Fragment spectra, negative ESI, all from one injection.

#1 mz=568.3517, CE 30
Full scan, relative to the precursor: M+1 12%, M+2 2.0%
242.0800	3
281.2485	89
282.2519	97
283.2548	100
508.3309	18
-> Unknown. RT 192 s.

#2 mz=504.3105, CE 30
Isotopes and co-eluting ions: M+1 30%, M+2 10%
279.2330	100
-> C25H47NO7P-; most likely C25H48NO7P as [M-H]-. No structure assigned. Likely class: Glycerophospholipids. (p = 0.99). RT 135 s.
Fragment ions: 279.2330 C18H31O2-
Ranked candidates for C25H48NO7P [M-H]-: 13% CCCCCC=CCC=CCCCCCCCC(=O)OCC(O)COP(=O)(O)OCCN(C)C (in silico) | 13% CCCCCC=CCC=CCCCCCCCC(=O)OC(CO)COP(=O)(O)OCCN(C)C | 74% something else

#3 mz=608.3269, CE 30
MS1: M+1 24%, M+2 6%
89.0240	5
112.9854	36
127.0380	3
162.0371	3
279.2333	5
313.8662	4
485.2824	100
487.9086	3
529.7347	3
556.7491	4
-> No confident match or formula. RT 171 s.

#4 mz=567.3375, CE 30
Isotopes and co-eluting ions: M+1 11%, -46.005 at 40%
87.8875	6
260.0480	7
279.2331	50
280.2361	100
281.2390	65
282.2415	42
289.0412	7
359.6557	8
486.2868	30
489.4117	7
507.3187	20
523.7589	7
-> Unassigned. RT 167 s.

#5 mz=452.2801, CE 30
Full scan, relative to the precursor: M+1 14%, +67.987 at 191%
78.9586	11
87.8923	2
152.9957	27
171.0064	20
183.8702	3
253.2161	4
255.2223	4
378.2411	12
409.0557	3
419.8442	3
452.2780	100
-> Ion formula C21H43NO7P-; adduct and structure open. (p = 1.00). RT 146 s.
Fragment ions: 452.2780 C21H43NO7P- (precursor) | 378.2411 C18H37NO5P- | 253.2161 C16H29O2- | 171.0064 C3H8O6P- | 152.9957 C3H6O5P- | 78.9586 O3P-

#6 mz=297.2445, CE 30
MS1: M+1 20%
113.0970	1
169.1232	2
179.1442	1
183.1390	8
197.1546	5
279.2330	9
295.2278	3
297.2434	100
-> Ion formula C18H33O3-; adduct and structure open. Likely class: Fatty Acyls. (p = 1.00). RT 144 s.
Fragment ions: 297.2434 C18H33O3- (precursor) | 279.2330 C18H31O2- | 197.1546 C12H21O2- | 183.1390 C11H19O2- | 179.1442 C12H19O- | 169.1232 C10H17O2- | 113.0970 C7H13O-

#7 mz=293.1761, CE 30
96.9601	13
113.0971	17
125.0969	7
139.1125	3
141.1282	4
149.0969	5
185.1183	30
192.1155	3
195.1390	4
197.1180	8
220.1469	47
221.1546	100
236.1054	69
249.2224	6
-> C17H25O4-; most likely C17H26O4 as [M-H]-. No structure assigned. (p = 0.93). RT 133 s.
Fragment ions: 236.1054 C13H16O4-• | 221.1546 C14H21O2- | 220.1469 C14H20O2-• | 197.1180 C11H17O3- | 185.1183 C10H17O3- | 149.0969 C10H13O- | 125.0969 C8H13O- | 113.0971 C7H13O-
Ranked candidates for C17H26O4 [M-H]-: 28% CC(C)(C)C1=CC(O)(CCC(=O)O)C=C(C(C)(C)C)C1=O | 4% (3,5-ditert-butyl-4-hydroxyphenyl) 3-hydroxypropanoate, CC(C)(C)c1cc(OC(=O)CCO)cc(C(C)(C)C)c1O | 4% ethyl 2,5-ditert-butyl-3,4-dihydroxybenzoate, CCOC(=O)c1cc(C(C)(C)C)c(O)c(O)c1C(C)(C)C | 64% something else

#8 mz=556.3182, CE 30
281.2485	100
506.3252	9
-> Lipid LPC 18:1 (C26H52NO7P, [M+Cl]-); chains and positions are not fixed. (p = 0.94). RT 194 s.
Fragment ions: 281.2485 C18H33O2-

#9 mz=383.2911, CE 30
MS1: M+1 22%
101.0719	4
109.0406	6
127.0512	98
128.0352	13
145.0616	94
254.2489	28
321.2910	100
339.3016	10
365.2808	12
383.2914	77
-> Ion formula C21H39N2O4-; adduct and structure open. (p = 1.00). RT 195 s.
Fragment ions: 383.2914 C21H39N2O4- (precursor) | 365.2808 C21H37N2O3- | 339.3016 C20H39N2O2- | 321.2910 C20H37N2O- | 254.2489 C16H32NO- | 145.0616 C5H9N2O3- | 128.0352 C5H6NO3- | 127.0512 C5H7N2O2- | 109.0406 C5H5N2O- | 101.0719 C4H9N2O-

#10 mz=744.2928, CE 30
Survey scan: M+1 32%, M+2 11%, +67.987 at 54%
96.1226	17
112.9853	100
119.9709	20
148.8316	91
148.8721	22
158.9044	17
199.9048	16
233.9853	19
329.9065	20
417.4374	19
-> Unassigned. RT 192 s.

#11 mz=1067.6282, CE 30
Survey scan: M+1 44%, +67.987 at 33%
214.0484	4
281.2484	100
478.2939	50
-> No annotation. RT 199 s.

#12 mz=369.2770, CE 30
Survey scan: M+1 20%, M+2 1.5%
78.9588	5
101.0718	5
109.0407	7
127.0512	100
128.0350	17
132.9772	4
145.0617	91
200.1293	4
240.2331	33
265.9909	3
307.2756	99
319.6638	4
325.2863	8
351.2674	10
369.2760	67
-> C20H37N2O4-; most likely C20H38N2O4 as [M-H]-. No structure assigned. (p = 0.99). RT 146 s.
Fragment ions: 369.2760 C20H37N2O4- (precursor) | 351.2674 C20H35N2O3- | 325.2863 C19H37N2O2- | 307.2756 C19H35N2O- | 240.2331 C15H30NO- | 145.0617 C5H9N2O3- | 128.0350 C5H6NO3- | 127.0512 C5H7N2O2- | 109.0407 C5H5N2O- | 101.0718 C4H9N2O-
Ranked candidates for C20H38N2O4 [M-H]-: 17% 5-amino-5-oxo-2-(pentadecanoylamino)pentanoic acid, CCCCCCCCCCCCCCC(=O)NC(CCC(N)=O)C(=O)O (in silico) | 83% something else

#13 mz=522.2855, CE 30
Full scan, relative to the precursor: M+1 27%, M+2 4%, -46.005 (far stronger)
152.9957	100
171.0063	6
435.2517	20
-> Ion formula C24H45NO9P-; adduct and structure open. (p = 1.00). RT 147 s.
Fragment ions: 435.2517 C21H40O7P- | 171.0063 C3H8O6P- | 152.9957 C3H6O5P-

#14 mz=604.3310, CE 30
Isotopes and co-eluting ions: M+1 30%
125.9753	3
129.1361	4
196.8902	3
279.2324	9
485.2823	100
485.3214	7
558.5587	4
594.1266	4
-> Unassigned. RT 172 s.

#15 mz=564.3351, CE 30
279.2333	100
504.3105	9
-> C27H51NO9P-; most likely C26H50NO7P as [M+HCOO]-. No structure assigned. (p = 1.00). RT 144 s.
Fragment ions: 504.3105 C25H47NO7P- | 279.2333 C18H31O2-

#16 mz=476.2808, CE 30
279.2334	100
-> C23H43NO7P-; most likely C23H44NO7P as [M-H]-. No structure assigned. (p = 1.00). RT 142 s.
Fragment ions: 279.2334 C18H31O2-

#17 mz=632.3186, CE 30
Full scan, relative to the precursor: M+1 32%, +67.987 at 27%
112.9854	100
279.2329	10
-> Ion formula C28H52NNaO11P-; adduct and structure open. This ion alone may not settle the call. (p = 0.98). RT 133 s.
Fragment ions: 279.2329 C18H31O2- | 112.9854 C2H2NaO4-

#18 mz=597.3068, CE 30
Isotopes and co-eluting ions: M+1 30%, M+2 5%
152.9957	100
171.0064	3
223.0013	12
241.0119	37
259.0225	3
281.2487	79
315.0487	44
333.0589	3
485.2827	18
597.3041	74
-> Fragments are those of a lysophosphatidylinositol. Mass fits LPI 18:1, C27H51O12P, as [M-H]-. RT 145 s.
Fragment ions: 597.3041 C27H50O12P- (precursor) | 315.0487 C9H16O10P- | 281.2487 C18H33O2- | 241.0119 C6H10O8P- | 223.0013 C6H8O7P- | 152.9957 C3H6O5P-

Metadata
Source: Helicoverpa armigera
Acquired on: Thermo Fusion Tribrid Orbitrap
Treatment: artificial diet (control)
Method: negative mode
Medium: artificial diet
Material: whole larvae
Time: late response (48 h)
This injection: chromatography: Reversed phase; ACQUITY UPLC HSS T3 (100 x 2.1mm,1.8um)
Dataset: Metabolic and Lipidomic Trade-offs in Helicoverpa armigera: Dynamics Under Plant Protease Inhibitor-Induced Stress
